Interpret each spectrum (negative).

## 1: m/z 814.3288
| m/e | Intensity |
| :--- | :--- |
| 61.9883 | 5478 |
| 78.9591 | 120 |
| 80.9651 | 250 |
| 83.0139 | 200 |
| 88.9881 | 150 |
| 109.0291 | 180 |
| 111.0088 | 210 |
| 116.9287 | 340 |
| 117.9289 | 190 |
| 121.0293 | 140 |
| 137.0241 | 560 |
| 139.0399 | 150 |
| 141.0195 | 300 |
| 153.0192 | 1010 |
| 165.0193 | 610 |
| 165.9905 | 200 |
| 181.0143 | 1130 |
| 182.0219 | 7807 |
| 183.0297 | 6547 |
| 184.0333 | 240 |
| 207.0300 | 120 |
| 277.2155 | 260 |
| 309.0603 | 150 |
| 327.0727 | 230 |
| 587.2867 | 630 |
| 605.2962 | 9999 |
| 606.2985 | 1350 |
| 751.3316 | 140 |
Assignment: Unknown. CE 27.5.

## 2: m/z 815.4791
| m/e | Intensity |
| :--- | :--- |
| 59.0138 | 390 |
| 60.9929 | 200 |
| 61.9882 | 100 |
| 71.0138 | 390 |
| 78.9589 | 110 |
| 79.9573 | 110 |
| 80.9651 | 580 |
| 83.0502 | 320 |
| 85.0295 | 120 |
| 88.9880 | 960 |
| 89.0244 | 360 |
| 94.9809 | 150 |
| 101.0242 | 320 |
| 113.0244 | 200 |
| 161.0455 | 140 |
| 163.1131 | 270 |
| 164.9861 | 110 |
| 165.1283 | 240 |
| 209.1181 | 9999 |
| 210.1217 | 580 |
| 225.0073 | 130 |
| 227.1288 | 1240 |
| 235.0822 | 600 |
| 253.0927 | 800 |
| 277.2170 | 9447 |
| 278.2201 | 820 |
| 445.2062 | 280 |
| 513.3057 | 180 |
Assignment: Unknown. CE 27.5.

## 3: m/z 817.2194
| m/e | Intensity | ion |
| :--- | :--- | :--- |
| 59.0137 | 270 |  |
| 71.0138 | 260 |  |
| 83.0138 | 200 |  |
| 89.0245 | 190 |  |
| 93.0345 | 340 |  |
| 111.0087 | 220 |  |
| 119.0503 | 240 |  |
| 121.0295 | 150 |  |
| 137.0244 | 470 | C7H5O3- |
| 139.0036 | 200 |  |
| 141.0193 | 310 |  |
| 143.0500 | 200 |  |
| 153.0193 | 810 | C7H5O4- |
| 165.0192 | 480 | C8H5O4- |
| 181.0141 | 1260 | C8H5O5- |
| 182.0219 | 6000 | C8H6O5-• |
| 183.0296 | 6708 | C8H7O5- |
| 184.0331 | 220 |  |
| 195.0300 | 240 |  |
| 210.0680 | 230 |  |
| 211.0762 | 2330 | C14H11O2- |
| 212.0799 | 140 |  |
| 265.0868 | 230 |  |
| 327.0701 | 820 |  |
| 345.0822 | 9999 | C14H17O10- |
| 346.0857 | 740 |  |
| 507.1345 | 300 |  |
| 655.1653 | 370 |  |
Assignment: Likely formula C38H42O20 ([M-H]-, ion C38H41O20-). Estimated probability 0.93. CE 27.5.

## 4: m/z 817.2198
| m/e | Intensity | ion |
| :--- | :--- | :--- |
| 83.0138 | 480 | C4H3O2- |
| 109.0294 | 440 | C6H5O2- |
| 111.0087 | 370 |  |
| 117.0346 | 640 | C8H5O- |
| 119.0503 | 1789 | C8H7O- |
| 136.9882 | 350 |  |
| 137.0244 | 690 | C7H5O3- |
| 141.0192 | 600 | C6H5O4- |
| 145.0295 | 2250 | C9H5O2- |
| 153.0193 | 4069 | C7H5O4- |
| 163.0401 | 780 | C9H7O3- |
| 165.0193 | 860 | C8H5O4- |
| 167.0349 | 810 | C8H7O4- |
| 181.0142 | 5122 | C8H5O5- |
| 182.0220 | 7958 | C8H6O5-• |
| 183.0297 | 9789 | C8H7O5- |
| 207.0302 | 360 |  |
| 223.0764 | 1250 | C15H11O2- |
| 234.0166 | 410 |  |
| 237.0921 | 520 | C16H13O2- |
| 327.0715 | 8007 | C14H15O9- |
| 328.0749 | 620 |  |
| 345.0823 | 9999 | C14H17O10- |
| 346.0863 | 680 |  |
| 491.1194 | 3740 | C23H23O12- |
| 492.1227 | 440 |  |
| 655.1665 | 1130 | C32H31O15- |
| 817.2206 | 610 | precursor |
Assignment: Likely formula C38H42O20 ([M-H]-, ion C38H41O20-). Estimated probability 0.91. CE 27.5.

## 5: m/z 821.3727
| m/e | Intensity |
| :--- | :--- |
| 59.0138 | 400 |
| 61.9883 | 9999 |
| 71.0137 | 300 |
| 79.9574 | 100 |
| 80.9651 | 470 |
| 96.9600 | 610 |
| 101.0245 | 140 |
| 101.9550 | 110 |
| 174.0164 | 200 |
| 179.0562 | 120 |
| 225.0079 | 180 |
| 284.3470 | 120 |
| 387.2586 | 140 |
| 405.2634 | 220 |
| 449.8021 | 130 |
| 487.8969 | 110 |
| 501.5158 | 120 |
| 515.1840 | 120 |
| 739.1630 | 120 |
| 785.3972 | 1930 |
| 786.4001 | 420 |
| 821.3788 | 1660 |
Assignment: No annotation. CE 27.5.

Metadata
Study organism: Pleuropterus multiflorus
MS platform: Q Exactive
Dataset: Reference metabolome of Pleuropterus multiflorus, several tissues, redundant spectra removed
